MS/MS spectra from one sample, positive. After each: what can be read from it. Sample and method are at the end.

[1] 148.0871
148.0868, 100 precursor; 107.0604, 11 C6H7N2+ (loss of C2H3N); 121.0284, 5; 121.0762, 4 C7H9N2+ (loss of HCN);
123.9645, 4; 80.0498, 3 C5H6N+ (loss of C3H4N2); 51.9474, 2
-> Composition C8H10N3+; not identified further. (p = 0.99). tR 7.5 min.

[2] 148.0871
148.0869, 100 precursor; 121.0760, 6 C7H9N2+ (loss of HCN); 107.0604, 3 C6H7N2+ (loss of C2H3N); 121.0283, 2;
80.0498, 2 C5H6N+ (loss of C3H4N2); 108.0557, 1 C5H6N3+ (loss of C3H4); 80.9480, 1
-> Composition C8H10N3+; not identified further. (p = 0.99). tR 8.4 min.

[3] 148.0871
148.0868, 100 precursor; 107.0603, 7 C6H7N2+ (loss of C2H3N); 121.0756, 3 C7H9N2+ (loss of HCN); 121.0281, 3;
142.1865, 2; 51.9321, 2; 64.9279, 2
-> Composition C8H10N3+; not identified further. (p = 0.99). tR 8.0 min.

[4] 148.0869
148.0868, 100 precursor; 107.0604, 7 C6H7N2+ (loss of C2H3N); 121.0760, 5 C7H9N2+ (loss of HCN); 108.0558, 2 C5H6N3+ (loss of C3H4);
124.9678, 2; 80.9480, 2; 121.0281, 1; 67.0292, 1 C3H3N2+ (loss of C5H7N);
66.0340, 1 C4H4N+ (loss of C4H6N2); 123.9647, 1
-> Composition C8H10N3+; not identified further. (p = 1.00). tR 8.9 min.

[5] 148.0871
148.0869, 100 precursor; 107.0608, 6 C6H7N2+ (loss of C2H3N); 121.0286, 5; 123.9642, 4;
105.0335, 3; 67.0293, 3 C3H3N2+ (loss of C5H7N); 121.0759, 2 C7H9N2+ (loss of HCN); 108.0554, 2 C5H6N3+ (loss of C3H4);
122.0704, 2 C6H8N3+ (loss of C2H2)
-> Composition C8H10N3+; not identified further. (p = 1.00). tR 7.7 min.

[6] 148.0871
148.0869, 100 precursor; 107.0608, 6 C6H7N2+ (loss of C2H3N); 121.0284, 6; 121.0763, 4 C7H9N2+ (loss of HCN);
85.9888, 3
-> Composition C8H10N3+; not identified further. (p = 0.98). tR 7.0 min.

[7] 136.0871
136.0867, 100 precursor; 109.0762, 49 C6H9N2+ (loss of HCN); 95.0607, 16 C5H7N2+ (loss of C2H3N); 53.9980, 11;
96.0812, 3 C6H10N+ (loss of CN2); 88.9087, 3; 67.0296, 3 C3H3N2+ (loss of C4H7N); 54.0346, 3 C3H4N+ (loss of C4H6N2);
73.9088, 3
-> Composition C7H10N3+; not identified further. (p = 1.00). tR 8.1 min.

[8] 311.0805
311.0802, 100 precursor; 156.0768, 88 C6H10N3O2+ (piece *Nc1cc(OC)nc(OC)n1); 156.0112, 72 C6H6NO2S+ (piece *S(=O)(=O)c1ccc(N)cc1); 108.0443, 31 C6H6NO+;
245.1033, 21 C12H13N4O2+ (loss of H2O2S); 218.0231, 7 C6H8N3O4S+ (piece *S(=O)(=O)Nc1cc(OC)nc(OC)n1); 157.0150, 5; 252.1649, 4;
141.0530, 4; 175.1663, 4
-> [M+H]+, C12H14N4O4S, COc1cc(NS(=O)(=O)c2ccc(N)cc2)nc(OC)n1, Sulfadimethoxine [level 2]. tR 3.8 min.

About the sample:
Mass spectrometer: Q Exactive
Method: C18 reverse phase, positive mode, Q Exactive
Run type: blank
Study: CMI - SEED - Cecum Metabolomics
Tags: rat, cecum, SEED, CMI
MassIVE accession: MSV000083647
